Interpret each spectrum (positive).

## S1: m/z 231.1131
203.118: 412 "C12H15N2O+ (CO lost)" / 202.057: 281 / 188.040: 85 / 183.092: 81 "C12H11N2+ (CH4O2 lost)" / 148.021: 87 /
125.071: 98 "C6H9N2O+ (C7H6O lost)" / 114.055: 140 "C5H8NO2+ (C8H7N lost)" / 113.071: 999 "C5H9N2O+ (C8H6O lost)" / 91.055: 526 "C7H7+ (C6H8N2O2 lost)" / 58.066: 106 "C3H8N+ (C10H7NO2 lost)"
Assignment: Composition C13H15N2O2+; not identified further. Confidence 0.98. RT 269 s.

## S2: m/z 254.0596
254.060: 233 "precursor" / 188.082: 111 "C10H10N3O+ (H2O2S lost)" / 160.087: 140 "C9H10N3+ (CH2O3S lost)" / 156.012: 999 "C6H6NO2S+ (C4H6N2O lost)" / 147.079: 133 "C8H9N3+•" /
108.045: 521 "C6H6NO+ (C4H6N2O2S lost)" / 99.056: 229 "C4H7N2O+ (C6H5NO2S lost)" / 93.058: 181 "C6H7N+•" / 92.050: 216 "C6H6N+ (C4H6N2O3S lost)" / 68.050: 70 "C4H6N+ (C6H6N2O3S lost)"
Assignment: Ion C10H12N3O3S+, likely [M+H]+ of C10H11N3O3S; structure open. Class: Benzene and substituted derivatives. Confidence 1.00. RT 270 s.

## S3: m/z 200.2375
200.237: 824 "precursor" / 155.975: 34 / 146.961: 39 / 128.951: 34 / 85.102: 322 "C6H13+ (C7H17N lost)" /
75.100: 35 / 74.097: 83 "C4H12N+ (C9H18 lost)" / 71.086: 631 "C5H11+ (C8H19N lost)" / 57.071: 999 "C4H9+ (C9H21N lost)"
Assignment: Composition C13H30N+; not identified further. Class: Organonitrogen compounds. Confidence 1.00. RT 270 s.

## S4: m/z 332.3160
332.316: 999 "precursor" / 314.305: 56 "C19H40NO2+ (H2O lost)" / 270.279: 691 "C17H36NO+ (C2H6O2 lost)" / 102.092: 140 "C5H12NO+" / 88.076: 240 "C4H10NO+" /
71.086: 29 "C5H11+" / 70.066: 91 "C4H8N+" / 57.071: 57 "C4H9+"
Assignment: Composition C19H42NO3+; not identified further. Class: Organonitrogen compounds. Confidence 0.99. RT 272 s.

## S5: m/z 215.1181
215.118: 424 "precursor" / 187.123: 999 "C12H15N2+ (CO lost)" / 170.096: 68 "C12H12N+ (CH3NO lost)" / 160.112: 54 "C11H14N+ (C2HNO lost)"
Assignment: Composition C13H15N2O+; not identified further. Confidence 0.99. RT 272 s.

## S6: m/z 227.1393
227.137: 243 / 181.134: 117 "C10H17N2O+ (CH2O2 lost)" / 154.160: 62 / 114.092: 116 "C6H12NO+ (C5H7NO2 lost)" / 114.056: 99 "C5H8NO2+ (C6H11NO lost)" /
100.113: 218 "C6H14N+ (C5H5NO3 lost)" / 86.097: 999 "C5H12N+ (C6H7NO3 lost)" / 86.060: 113 "C4H8NO+ (C7H11NO2 lost)" / 70.066: 65 "C4H8N+ (C7H11NO3 lost)" / 69.071: 83 "C5H9+ (C6H10N2O3 lost)"
Assignment: Ion C11H19N2O3+, likely [M+H]+ of C11H18N2O3; structure open. Class: Carboxylic acids and derivatives. Confidence 0.83. RT 272 s.
Candidates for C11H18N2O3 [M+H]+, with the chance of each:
cyclo(L-Leu-L-4-Hyp), CC(C)CC1NC(=O)C2CC(O)CN2C1=O, p=0.15
CC(C)CC1NC(=O)C2C(O)CCN2C1=O, p=0.11
CCC(C)C1NC(=O)C2CC(O)CN2C1=O, p=0.06
CCC(C)C1NC(=O)C2C(O)CCN2C1=O, p=0.04
CC(C)CC1N=C(O)C2CCC(O)N2C1=O, p=0.03
something else, p=0.61

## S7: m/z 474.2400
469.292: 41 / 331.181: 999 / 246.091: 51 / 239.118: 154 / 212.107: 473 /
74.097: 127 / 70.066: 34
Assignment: No annotation. RT 272 s.

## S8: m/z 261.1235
261.125: 402 "precursor" / 233.129: 59 "C13H17N2O2+ (CO lost)" / 155.082: 163 "C7H11N2O2+ (piece *C1N=C(O)C2CCCN2C1=O)" / 154.074: 75 / 147.044: 54 "C9H7O2+ (C5H10N2O lost)" /
136.076: 999 "C8H10NO+ tyrosine immonium" / 120.081: 133 / 107.050: 290 "C7H7O+ hydroxybenzyl" / 98.060: 260 "C5H8NO+ (C9H9NO2 lost)" / 70.066: 831 "C4H8N+ pyrrolinium (proline/pyrrolidine immonium)"
Assignment: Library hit: cyclo(tyrosyl-prolyl); C14H16N2O3; [M+H]+; O=C1C(Cc2ccc(O)cc2)N=C(O)C2CCCN12. RT 273 s.

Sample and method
Species: Bacillus subtilis
Run details: treatment: sulfamethoxazole
Project: ChemProp2-Xenobiotic Metabolism
